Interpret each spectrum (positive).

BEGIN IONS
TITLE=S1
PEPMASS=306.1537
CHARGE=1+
84.0809 6 C5H10N+
85.0285 17 C4H5O2+
99.0443 5 C5H7O2+
103.0390 82 C4H7O3+
113.0598 14 C6H9O2+ (C7H15NO5 lost)
127.0388 10 C6H7O3+ (C7H17NO4 lost)
130.0865 19 C6H12NO2+ (C7H12O5 lost)
131.0703 100 C6H11O3+ (C7H13NO4 lost)
191.1418 3
242.1396 3
253.1066 3
260.1493 8 C12H22NO5+ (CH2O2 lost)
271.1170 4 C13H19O6+ (H2O + NH3 lost)
END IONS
Tentative composition C13H24NO7+. (p = 0.51). RT = 1.2 min

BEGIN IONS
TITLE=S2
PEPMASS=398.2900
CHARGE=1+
57.0704 8 C4H9+
67.0546 19 C5H7+
69.0702 8 C5H9+
71.0858 11 C5H11+
81.0701 17 C6H9+
83.0857 8 C6H11+
93.0700 12 C7H9+
95.0855 21 C7H11+
97.0648 8 C6H9O+
97.1013 8 C7H13+
99.0805 9 C6H11O+
107.0854 14 C8H11+
109.1012 18 C8H13+
118.0498 11 C4H8NO3+
119.0855 8 C9H11+
121.1013 12 C9H13+
122.0602 11 C7H8NO+
123.0804 9
125.0597 9 C7H9O2+
125.0961 14
133.1012 8 C10H13+
135.1169 8 C10H15+
149.1326 9 C11H17+
209.1172 100 C12H17O3+ (C10H23NO2 lost)
210.1208 11
345.2425 7 C22H33O3+ (2 H2O + NH3 lost)
363.2528 19 C22H35O4+ (H2O + NH3 lost)
398.2907 42 precursor
END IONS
Level 4: C22H39NO5 | [M+H]+. RT = 4.0 min

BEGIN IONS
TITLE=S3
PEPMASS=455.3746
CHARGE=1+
55.0548 44 C4H7+
57.0704 69 C4H9+
67.0547 35 C5H7+
69.0701 37 C5H9+
71.0859 55 C5H11+
79.0545 32 C6H7+
81.0701 86 C6H9+
83.0857 64 C6H11+
85.1013 32 C6H13+
93.0700 37 C7H9+
95.0856 88 C7H11+
97.1012 100 C7H13+
99.0441 33 C5H7O2+
101.0597 24
107.0855 50 C8H11+
109.1013 62 C8H13+
119.0855 27 C9H11+
121.1013 93 C9H13+
123.1166 27 C9H15+
125.0961 86
133.1016 38 C10H13+
137.0963 24 C9H13O+
139.1115 42 C9H15O+
189.1639 25 C14H21+
193.1224 30
211.1319 27
313.2726 31
455.3723 89 precursor
END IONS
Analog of MG 24:1; mass difference +13.9793, +O -H2. Formula C27H50O5, [M+H]+. The formula is firmer than the structure. RT = 5.4 min

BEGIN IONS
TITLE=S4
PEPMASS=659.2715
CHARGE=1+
107.0492 18 C7H7O+
133.0650 4 C9H9O+
137.0598 4
155.0706 4
181.0497 100 C9H9O4+
182.0530 11
187.1118 5 C13H15O+
199.0602 5 C9H11O5+
343.1029 4
END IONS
Composition C34H43O13+; not identified further. (p = 0.91). RT = 2.6 min

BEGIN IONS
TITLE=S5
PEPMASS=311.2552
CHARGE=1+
55.0548 5 C4H7+
57.0704 24 C4H9+
67.0545 6 C5H7+
69.0703 19 C5H9+
71.0859 23 C5H11+
81.0701 16 C6H9+
83.0857 16 C6H11+
85.1013 10 C6H13+
93.0698 8 C7H9+
95.0856 17 C7H11+
97.0650 5 C6H9O+
97.1014 14 C7H13+
99.0808 5 C6H11O+
107.0857 11 C8H11+
109.1012 14 C8H13+
111.0805 5 C7H11O+
111.1169 5 C8H15+
121.1013 12 C9H13+ (C10H22O3 lost)
123.1169 6 C9H15+ (C10H20O3 lost)
125.0962 5
135.1167 12 C10H15+ (C9H20O3 lost)
139.1121 5 C9H15O+ (C10H20O2 lost)
149.1327 7 C11H17+ (C8H18O3 lost)
153.1276 4 C10H17O+ (C9H18O2 lost)
163.1485 5 C12H19+ (C7H16O3 lost)
271.2069 5
275.2725 6
311.2556 100 precursor
END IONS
Composition C19H35O3+; not identified further. (p = 1.00). RT = 5.0 min

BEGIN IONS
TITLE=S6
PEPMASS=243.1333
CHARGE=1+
56.9653 16
67.0546 16 C5H7+ (C6H12N2O4 lost)
70.0655 28 C4H8N+ (C7H11NO4 lost)
81.0701 18 C6H9+ (C5H10N2O4 lost)
84.0445 87 C4H6NO+ (C7H13NO3 lost)
84.9598 32
85.0648 16 C5H9O+ (C6H10N2O3 lost)
86.0965 100 C5H12N+ (C6H7NO4 lost)
87.0441 25 C4H7O2+ (C7H12N2O2 lost)
95.0490 35 C6H7O+ (C5H12N2O3 lost)
95.0854 17 C7H11+ (C4H8N2O4 lost)
99.0441 33 C5H7O2+ (C6H12N2O2 lost)
109.0648 20 C7H9O+ (C4H10N2O3 lost)
112.0871 38
123.0802 25
127.0752 14 C7H11O2+ (C4H8N2O2 lost)
132.1019 84 C6H14NO2+ (C5H5NO2 lost)
137.0959 16 C9H13O+ (C2H6N2O3 lost)
157.0172 39
165.0908 21 C10H13O2+ (CH6N2O2 lost)
175.0288 24
175.0970 18 C8H15O4+ (C3H4N2 lost)
189.0433 15
197.1288 57 C10H17N2O2+ (CH2O2 lost)
201.0437 29
207.1376 15
219.0540 20
225.1246 16 C11H17N2O3+ (H2O lost)
END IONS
Ion C11H19N2O4+, likely [M+H]+ of C11H18N2O4; structure open. (p = 0.90). RT = 0.8 min

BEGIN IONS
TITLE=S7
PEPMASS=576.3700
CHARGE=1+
55.0547 13 C4H7+
59.0496 12 C3H7O+
67.0546 22 C5H7+
79.0544 11 C6H7+
81.0701 23 C6H9+
83.0857 16 C6H11+
93.0699 18 C7H9+
95.0855 24 C7H11+
97.1012 42 C7H13+
99.0804 9 C6H11O+
107.0855 23 C8H11+
109.1012 28 C8H13+
113.0961 10 C7H13O+
119.0855 10 C9H11+
121.1012 16 C9H13+
123.0804 9
125.0961 60
139.1117 11 C9H15O+
143.1068 10 C8H15O2+
149.0960 11 C10H13O+
153.0911 11 C9H13O2+
171.1021 12 C9H15O3+
189.1120 44 C9H17O4+
227.1278 100 C12H19O4+
228.1309 13
245.1381 38 C12H21O5+
277.2155 11 C18H29O2+
541.3411 12 C29H49O9+ (H2O + NH3 lost)
END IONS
Ion C29H54NO10+, likely [M+NH4]+ of C29H50O10; structure open. (p = 0.94). RT = 3.9 min

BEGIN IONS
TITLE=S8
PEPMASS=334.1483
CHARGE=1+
85.0285 16 C4H5O2+
97.0285 8 C5H5O2+
127.0390 6 C6H7O3+
132.1019 6
137.0596 100 C8H9O2+ (C6H15NO6 lost)
138.0628 9
145.0494 7 C6H9O4+ (C8H15NO4 lost)
149.0597 35 C9H9O2+ (C5H15NO6 lost)
150.0632 27
155.0700 4
180.0871 4
END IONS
Composition C14H24NO8+; not identified further. (p = 1.00). RT = 0.8 min

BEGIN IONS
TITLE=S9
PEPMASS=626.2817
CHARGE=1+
69.0339 7 C4H5O+
85.0286 9 C4H5O2+
87.0442 9 C4H7O2+
97.0285 14 C5H5O2+
99.0805 15 C6H11O+
107.0493 6 C7H7O+
115.0391 18 C5H7O3+
133.0495 13 C5H9O4+
211.0754 8 C14H11O2+
213.0913 3
223.0759 12 C15H11O2+
237.0913 14 C16H13O2+
251.1066 9 C17H15O2+
261.1272 7 C19H17O+
267.0514 7 C12H11O7+
279.1377 74 C19H19O2+
280.1409 15
297.1481 100 C19H21O3+
298.1516 20
303.1374 10 C21H19O2+
315.1606 5 C19H23O4+
321.1483 15 C21H21O3+
339.1588 6 C21H23O4+
345.1489 10
363.1595 6
375.1592 5
393.1706 3
437.1467 6 C21H25O10+ (C9H19NO3 lost)
END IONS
Ion C30H44NO13+, likely [M+NH4]+ of C30H40O13; structure open. Likely class: Lignan glycosides. (p = 0.99). RT = 2.3 min

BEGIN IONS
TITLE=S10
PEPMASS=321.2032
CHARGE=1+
55.0547 3 C4H7+
67.0546 3 C5H7+
69.0702 2 C5H9+
71.0858 5 C5H11+
79.0544 2 C6H7+
81.0700 5 C6H9+
83.0857 2 C6H11+
84.0445 3
85.0649 2 C5H9O+
93.0699 3 C7H9+
95.0855 4 C7H11+
97.1012 2 C7H13+
99.0804 4 C6H11O+
105.0699 3 C8H9+
107.0856 4 C8H11+
109.0648 4 C7H9O+
109.1011 3 C8H13+
119.0855 2 C9H11+
121.1013 2 C9H13+
123.1173 3 C9H15+ (C8H15NaO4 lost)
125.0961 3
133.1010 3 C10H13+ (C7H17NaO4 lost)
151.1115 2 C10H15O+ (C7H15NaO3 lost)
165.1274 8 C11H17O+ (C6H13NaO3 lost)
207.1014 3
261.2210 5
303.2306 7
321.2038 100 precursor
END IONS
Ion C17H30NaO4+, likely [M+Na]+ of C17H30O4; structure open. Another ion of the same compound would help confirm this. (p = 0.91). RT = 3.7 min

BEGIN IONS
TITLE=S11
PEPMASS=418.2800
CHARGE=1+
67.0546 28 C5H7+
81.0700 40 C6H9+
83.0856 25 C6H11+
85.0649 19 C5H9O+
93.0699 35 C7H9+
95.0855 43 C7H11+
97.1011 21 C7H13+
99.0440 25 C5H7O2+
99.0804 18 C6H11O+
107.0855 40 C8H11+
109.1012 56 C8H13+
119.0854 21 C9H11+
121.1012 46 C9H13+
123.0804 19
125.0960 43
133.1012 26 C10H13+
135.1167 33 C10H15+
137.0960 21 C9H13O+
147.1167 19 C11H15+
149.0962 22 C10H13O+
163.1117 20 C11H15O+
227.1278 33 C12H19O4+ (C9H21NO3 lost)
263.2000 21
273.1845 33 C18H25O2+ (C3H15NO5 lost)
291.1950 57 C18H27O3+ (C3H13NO4 lost)
365.2325 70 C21H33O5+ (2 H2O + NH3 lost)
383.2436 100 C21H35O6+ (H2O + NH3 lost)
384.2471 28
END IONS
Ion C21H40NO7+, likely [M+NH4]+ of C21H36O7; structure open. (p = 0.98). RT = 3.2 min

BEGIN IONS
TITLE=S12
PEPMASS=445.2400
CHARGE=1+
59.0496 44 C3H7O+
71.0494 35 C4H7O+
81.0701 43 C6H9+
83.0493 35 C5H7O+
85.0649 29 C5H9O+
93.0699 35 C7H9+
95.0855 49 C7H11+
97.1012 30 C7H13+
99.0441 57 C5H7O2+
107.0856 47 C8H11+
109.0648 29 C7H9O+
109.1012 57 C8H13+
121.1011 31 C9H13+
123.0805 52
125.0961 69
127.1117 41 C8H15O+
133.1011 40 C10H13+
137.0961 46 C9H13O+
149.0598 100 C9H9O2+
151.1119 35 C10H15O+
155.1067 29 C9H15O2+
163.0755 35 C10H11O2+
209.1173 28 C12H17O3+
213.1117 28 C11H17O4+
227.1280 79 C12H19O4+
239.1275 60 C13H19O4+
253.1433 42 C14H21O4+ (C8H16O5 lost)
411.2367 44
END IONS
Composition C22H37O9+; not identified further. (p = 0.90). RT = 3.2 min

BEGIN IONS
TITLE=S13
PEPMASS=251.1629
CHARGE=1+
67.0546 5 C5H7+ (C10H16O3 lost)
81.0701 10 C6H9+ (C9H14O3 lost)
85.0649 6 C5H9O+ (C10H14O2 lost)
93.0699 11 C7H9+ (C8H14O3 lost)
95.0492 6
95.0855 9 C7H11+ (C8H12O3 lost)
99.0441 9 C5H7O2+ (C10H16O lost)
105.0699 6 C8H9+ (C7H14O3 lost)
107.0855 9 C8H11+ (C7H12O3 lost)
109.0648 7 C7H9O+ (C8H14O2 lost)
109.1012 4 C8H13+ (C7H10O3 lost)
119.0856 5 C9H11+ (C6H12O3 lost)
121.1012 6 C9H13+ (C6H10O3 lost)
123.0805 8
125.0960 6
131.0855 4 C10H11+ (C5H12O3 lost)
133.1012 7 C10H13+ (C5H10O3 lost)
135.0805 5 C9H11O+ (C6H12O2 lost)
135.1170 4 C10H15+ (C5H8O3 lost)
145.1012 7 C11H13+ (C4H10O3 lost)
147.1167 6 C11H15+ (C4H8O3 lost)
151.1118 6
173.1324 4 C13H17+ (C2H6O3 lost)
175.1119 4
191.1062 5 C12H15O2+ (C3H8O lost)
233.1183 5
233.1531 12 C15H21O2+ (H2O lost)
251.1618 100 precursor
END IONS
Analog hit: 2-Methyl-6-methylidene-9-propan-2-yl-11-oxatricyclo[6.2.1.01,5]undecan-8-ol | C=C1CC2(O)OC3(CC2C(C)C)C(C)CCC13 | [M+H-H2O]+ | delta +31.9898 | +O2. Ion formula C15H23O3+. The link is tentative. RT = 2.8 min

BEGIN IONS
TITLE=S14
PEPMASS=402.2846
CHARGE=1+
55.0548 24 C4H7+
67.0546 32 C5H7+
71.0494 28 C4H7O+
71.0858 25 C5H11+
81.0701 50 C6H9+
83.0857 27 C6H11+
93.0699 46 C7H9+
95.0855 55 C7H11+
99.0441 35 C5H7O2+
99.0804 37 C6H11O+
105.0700 28 C8H9+
107.0855 51 C8H11+
109.1012 82 C8H13+
119.0855 31 C9H11+
121.1011 32 C9H13+
123.0803 39
125.0961 64
127.1117 40 C8H15O+
133.1013 66 C10H13+
137.0961 25 C9H13O+
149.0960 26 C10H13O+
151.1118 50 C10H15O+
191.1430 26 C13H19O+
209.1536 64 C13H21O2+ (C8H19NO4 lost)
275.2002 47 C18H27O2+ (C3H13NO4 lost)
293.2106 100 C18H29O3+ (C3H11NO3 lost)
367.2484 96 C21H35O5+ (H2O + NH3 lost)
368.2515 25
END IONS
Ion C21H40NO6+, likely [M+NH4]+ of C21H36O6; structure open. (p = 0.96). RT = 3.8 min

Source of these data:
Sample origin: Homo sapiens
Mass spectrometer: Q Exactive
Material: arm skin swab
Time: day 7
Extract: ethanol-water (9:1)
Method: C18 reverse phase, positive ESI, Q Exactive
